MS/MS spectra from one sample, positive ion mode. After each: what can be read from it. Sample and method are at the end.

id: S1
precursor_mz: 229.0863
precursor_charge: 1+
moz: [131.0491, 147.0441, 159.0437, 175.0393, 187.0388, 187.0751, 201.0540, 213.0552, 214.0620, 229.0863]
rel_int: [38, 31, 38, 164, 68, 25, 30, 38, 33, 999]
ann: ["C9H7O+ loss of C5H6O2", "C9H7O2+ loss of C5H6O", "C10H7O2+ loss of C4H6O", "C10H7O3+ loss of C4H6", "C11H7O3+ loss of C3H6", "C12H11O2+ loss of C2H2O", "C12H9O3+ loss of C2H4", "C13H9O3+ loss of CH4", "C13H10O3+•", "precursor"]
Composition C14H13O3+; not identified further. Eluted at 7.0 min.

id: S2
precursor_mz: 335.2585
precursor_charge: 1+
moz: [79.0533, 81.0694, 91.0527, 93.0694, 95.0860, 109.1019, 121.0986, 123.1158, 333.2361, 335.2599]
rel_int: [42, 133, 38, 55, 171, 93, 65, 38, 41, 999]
ann: [null, "C6H9+", null, "C7H9+", "C7H11+", "C8H13+", null, null, null, "precursor"]
Composition C21H35O3+; not identified further. Eluted at 7.4 min.
Chance of each structure for C21H34O3 [M+H]+: COC(=O)C1(C)CCCC2(C)C3CCC4(C)CC3(CCO4)CCC12, p=0.08 | COC(=O)C1(C)CCCC2(C)C3CCC4CC3(CCC12)CC4CO, p=0.04 | something else, p=0.88

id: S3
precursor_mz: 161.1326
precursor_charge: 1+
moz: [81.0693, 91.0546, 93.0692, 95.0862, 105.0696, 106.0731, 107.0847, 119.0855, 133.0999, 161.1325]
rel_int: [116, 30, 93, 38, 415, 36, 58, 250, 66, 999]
ann: ["C6H9+ loss of C6H8", "C7H7+ loss of C5H10", "C7H9+ loss of C5H8", "C7H11+ loss of C5H6", "C8H9+ loss of C4H8", null, "C8H11+ loss of C4H6", "C9H11+ loss of C3H6", null, "precursor"]
Composition C12H17+; not identified further. Eluted at 6.5 min.

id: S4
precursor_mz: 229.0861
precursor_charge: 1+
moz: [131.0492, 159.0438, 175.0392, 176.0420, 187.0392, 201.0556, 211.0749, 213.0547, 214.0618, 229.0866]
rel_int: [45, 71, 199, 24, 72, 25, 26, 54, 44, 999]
ann: ["C9H7O+ loss of C5H6O2", "C10H7O2+ loss of C4H6O", "C10H7O3+ loss of C4H6", null, "C11H7O3+ loss of C3H6", "C12H9O3+ loss of C2H4", "C14H11O2+ loss of H2O", "C13H9O3+ loss of CH4", "C13H10O3+•", "precursor"]
Composition C14H13O3+; not identified further. Eluted at 7.0 min.

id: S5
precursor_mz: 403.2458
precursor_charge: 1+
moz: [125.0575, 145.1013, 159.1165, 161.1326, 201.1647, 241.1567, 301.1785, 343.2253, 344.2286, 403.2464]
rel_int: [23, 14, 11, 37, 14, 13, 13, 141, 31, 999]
ann: ["C5H10NaO2+", "C11H13+", "C12H15+", "C12H17+", "C15H21+", "C15H22NaO+", "C17H26NaO3+", "C20H32NaO3+ loss of C2H4O2", null, "precursor"]
Likely formula C22H36O5 ([M+Na]+, ion C22H36NaO5+). Likely class: Prenol lipids. Eluted at 7.6 min.

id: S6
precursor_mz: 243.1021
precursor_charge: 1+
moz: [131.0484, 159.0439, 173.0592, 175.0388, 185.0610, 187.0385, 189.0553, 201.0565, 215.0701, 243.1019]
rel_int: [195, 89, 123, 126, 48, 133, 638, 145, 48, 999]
ann: ["C9H7O+", "C10H7O2+ loss of C5H8O", "C11H9O2+ loss of C4H6O", "C10H7O3+ loss of C5H8", null, "C11H7O3+ loss of C4H8", "C11H9O3+ loss of C4H6", null, "C13H11O3+ loss of C2H4", "precursor"]
Composition C15H15O3+; not identified further. Likely class: Coumarins and derivatives. Eluted at 7.1 min.

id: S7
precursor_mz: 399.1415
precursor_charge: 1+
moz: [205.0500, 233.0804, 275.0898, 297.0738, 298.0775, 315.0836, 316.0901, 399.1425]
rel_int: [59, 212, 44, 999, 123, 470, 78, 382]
ann: ["C11H9O4+", "C13H13O4+", "C13H16NaO5+", "C15H14NaO5+", null, "C15H16NaO6+ loss of C5H8O", null, "precursor"]
Likely formula C20H24O7 ([M+Na]+, ion C20H24NaO7+). Eluted at 6.4 min.

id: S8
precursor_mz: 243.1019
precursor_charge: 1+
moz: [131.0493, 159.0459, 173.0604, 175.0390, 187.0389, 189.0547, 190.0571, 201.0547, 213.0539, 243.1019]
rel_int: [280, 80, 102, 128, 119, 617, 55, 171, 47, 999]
ann: ["C9H7O+", null, "C11H9O2+ loss of C4H6O", "C10H7O3+ loss of C5H8", "C11H7O3+ loss of C4H8", "C11H9O3+ loss of C4H6", null, "C12H9O3+ loss of C3H6", "C13H9O3+ loss of C2H6", "precursor"]
Composition C15H15O3+; not identified further. Eluted at 6.9 min.

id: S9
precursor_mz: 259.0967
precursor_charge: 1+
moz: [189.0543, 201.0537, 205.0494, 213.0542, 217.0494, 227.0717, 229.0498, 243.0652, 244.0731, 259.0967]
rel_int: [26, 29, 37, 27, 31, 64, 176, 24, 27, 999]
ann: ["C11H9O3+ loss of C4H6O", null, "C11H9O4+ loss of C4H6", "C13H9O3+ loss of C2H6O", "C12H9O4+ loss of C3H6", null, "C13H9O4+ loss of C2H6", "C14H11O4+ loss of CH4", "C14H12O4+•", "precursor"]
Likely formula C15H14O4 ([M+H]+, ion C15H15O4+). Likely class: Coumarins and derivatives. Eluted at 7.4 min.
Chance of each structure for C15H14O4 [M+H]+: Xanthoxyletin, COc1c2c(cc3oc(=O)ccc13)OC(C)(C)C=C2, p=0.24 | 5-Methoxyseselin, COc1cc2c(c3oc(=O)ccc13)C=CC(C)(C)O2, p=0.07 | something else, p=0.69

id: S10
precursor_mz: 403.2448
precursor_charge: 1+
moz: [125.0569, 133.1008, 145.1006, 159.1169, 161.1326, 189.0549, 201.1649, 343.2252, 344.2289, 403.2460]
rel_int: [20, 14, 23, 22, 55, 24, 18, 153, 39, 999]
ann: ["C5H10NaO2+", "C10H13+", "C11H13+", "C12H15+", "C12H17+", "C11H9O3+", null, "C20H32NaO3+ loss of C2H4O2", null, "precursor"]
Likely formula C22H36O5 ([M+Na]+, ion C22H36NaO5+). Eluted at 7.5 min.

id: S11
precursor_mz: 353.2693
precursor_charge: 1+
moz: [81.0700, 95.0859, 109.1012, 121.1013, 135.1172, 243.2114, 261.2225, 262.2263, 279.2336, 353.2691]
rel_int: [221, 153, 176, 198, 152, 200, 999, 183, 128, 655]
ann: ["C6H9+", "C7H11+", "C8H13+", "C9H13+", "C10H15+", "C18H27+", "C18H29O+ loss of C3H8O3", null, null, "precursor"]
Likely formula C21H36O4 ([M+H]+, ion C21H37O4+). Eluted at 6.2 min.

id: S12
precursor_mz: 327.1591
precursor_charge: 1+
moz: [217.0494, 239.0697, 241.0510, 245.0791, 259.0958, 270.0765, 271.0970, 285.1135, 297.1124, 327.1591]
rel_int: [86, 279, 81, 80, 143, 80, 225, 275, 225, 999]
ann: ["C12H9O4+", "C15H11O3+ loss of C5H12O", null, null, "C15H15O4+ loss of C5H8", null, "C16H15O4+ loss of C4H8", null, "C18H17O4+ loss of C2H6", "precursor"]
Likely formula C20H22O4 ([M+H]+, ion C20H23O4+). Eluted at 6.4 min.
Chance of each structure for C20H22O4 [M+H]+: Dentatin, C=CC(C)(C)c1c2c(c(OC)c3ccc(=O)oc13)C=CC(C)(C)O2, p=0.29 | C=CC(C)(C)c1c(OC)c2c(c3ccc(=O)oc13)OC(C)(C)C=C2, p=0.17 | something else, p=0.54

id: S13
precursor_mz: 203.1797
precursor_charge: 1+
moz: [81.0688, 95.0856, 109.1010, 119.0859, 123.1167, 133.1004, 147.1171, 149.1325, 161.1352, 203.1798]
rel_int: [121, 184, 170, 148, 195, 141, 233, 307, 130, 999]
ann: [null, "C7H11+", "C8H13+ loss of C7H10", "C9H11+ loss of C6H12", "C9H15+ loss of C6H8", "C10H13+ loss of C5H10", "C11H15+ loss of C4H8", "C11H17+ loss of C4H6", null, "precursor"]
Composition C15H23+; not identified further. Eluted at 7.4 min.

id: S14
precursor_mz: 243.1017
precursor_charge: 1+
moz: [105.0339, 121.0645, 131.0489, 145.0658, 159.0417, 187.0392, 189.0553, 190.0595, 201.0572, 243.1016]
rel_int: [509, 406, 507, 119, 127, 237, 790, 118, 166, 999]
ann: ["C7H5O+", "C8H9O+", "C9H7O+", "C10H9O+ loss of C5H6O2", null, "C11H7O3+ loss of C4H8", "C11H9O3+ loss of C4H6", null, null, "precursor"]
Composition C15H15O3+; not identified further. Likely class: Coumarins and derivatives. Eluted at 6.5 min.
Chance of each structure for C15H14O3 [M+H]+: 7-methoxy-8-(3-methylcyclobut-2-en-1-yl)chromen-2-one, COc1ccc2ccc(=O)oc2c1C1C=C(C)C1, p=0.06 | 7-methoxy-8-[(1Z)-3-methylbuta-1,3-dienyl]chromen-2-one, C=C(C)C=Cc1c(OC)ccc2ccc(=O)oc12, p=0.05 | something else, p=0.89

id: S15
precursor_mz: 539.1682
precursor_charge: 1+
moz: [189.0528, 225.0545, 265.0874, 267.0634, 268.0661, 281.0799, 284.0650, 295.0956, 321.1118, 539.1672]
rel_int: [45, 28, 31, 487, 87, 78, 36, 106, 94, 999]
ann: ["C9H10NaO3+", "C14H9O3+", null, "C14H12NaO4+", null, null, null, null, "C20H17O4+", "precursor"]
Likely formula C30H28O8 ([M+Na]+, ion C30H28NaO8+). Eluted at 7.4 min.

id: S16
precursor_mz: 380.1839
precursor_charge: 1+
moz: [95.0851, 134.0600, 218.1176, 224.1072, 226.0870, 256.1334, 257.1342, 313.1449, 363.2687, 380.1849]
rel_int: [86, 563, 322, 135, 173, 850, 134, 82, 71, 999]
ann: ["C7H11+", "C8H8NO+", "C13H16NO2+", "C15H14NO+", "C14H12NO2+", "C16H18NO2+", null, null, null, "precursor"]
Likely formula C21H27NO4 ([M+Na]+, ion C21H27NNaO4+). Eluted at 7.3 min.
Chance of each structure for C21H27NO4 [M+Na]+: C=C(C)C(Cc1c(OC)c2ccccc2n(C)c1=O)OC(=O)CC(C)C (in silico), p=0.09 | CCCCC(=O)OC1C=CC23CCN(C)c4ccc(OC)c(c42)OC3C1, p=0.08 | something else, p=0.83

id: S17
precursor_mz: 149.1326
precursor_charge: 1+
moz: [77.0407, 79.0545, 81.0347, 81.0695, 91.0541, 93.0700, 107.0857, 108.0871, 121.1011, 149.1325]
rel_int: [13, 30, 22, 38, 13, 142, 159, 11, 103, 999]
ann: [null, "C6H7+ loss of C5H10", null, "C6H9+ loss of C5H8", "C7H7+ loss of C4H10", "C7H9+ loss of C4H8", "C8H11+ loss of C3H6", null, "C9H13+ loss of C2H4", "precursor"]
Composition C11H17+; not identified further. Eluted at 6.9 min.

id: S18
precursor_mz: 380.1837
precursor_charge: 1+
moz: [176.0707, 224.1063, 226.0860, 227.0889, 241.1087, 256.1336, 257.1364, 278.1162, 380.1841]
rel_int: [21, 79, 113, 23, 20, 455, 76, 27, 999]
ann: ["C10H10NO2+", "C15H14NO+", "C14H12NO2+", null, null, "C16H18NO2+", null, "C16H17NNaO2+", "precursor"]
Likely formula C21H27NO4 ([M+Na]+, ion C21H27NNaO4+). Eluted at 7.4 min.

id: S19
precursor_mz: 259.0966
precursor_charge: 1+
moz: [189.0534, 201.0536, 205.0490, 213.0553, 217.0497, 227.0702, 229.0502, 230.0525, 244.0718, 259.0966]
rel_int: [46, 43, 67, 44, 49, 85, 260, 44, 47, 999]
ann: [null, null, "C11H9O4+ loss of C4H6", "C13H9O3+ loss of C2H6O", "C12H9O4+ loss of C3H6", "C14H11O3+ loss of CH4O", "C13H9O4+ loss of C2H6", null, null, "precursor"]
Likely formula C15H14O4 ([M+H]+, ion C15H15O4+). Likely class: Coumarins and derivatives. Eluted at 7.0 min.
Chance of each structure for C15H14O4 [M+H]+: Xanthoxyletin, COc1c2c(cc3oc(=O)ccc13)OC(C)(C)C=C2, p=0.24 | 5-Methoxyseselin, COc1cc2c(c3oc(=O)ccc13)C=CC(C)(C)O2, p=0.07 | something else, p=0.69

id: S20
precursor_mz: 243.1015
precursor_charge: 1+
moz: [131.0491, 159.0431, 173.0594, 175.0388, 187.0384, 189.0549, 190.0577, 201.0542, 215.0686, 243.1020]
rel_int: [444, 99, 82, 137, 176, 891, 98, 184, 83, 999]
ann: ["C9H7O+", null, "C11H9O2+ loss of C4H6O", "C10H7O3+ loss of C5H8", "C11H7O3+ loss of C4H8", "C11H9O3+ loss of C4H6", null, "C12H9O3+ loss of C3H6", null, "precursor"]
Composition C15H15O3+; not identified further. Eluted at 7.1 min.

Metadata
Species: Citrus sinensis
Instrument: maXis 4G
Preparation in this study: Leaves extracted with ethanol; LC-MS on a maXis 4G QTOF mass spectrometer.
Method: maXis 4G LC-MS
Extract: ethanol
Material: leaf
Study: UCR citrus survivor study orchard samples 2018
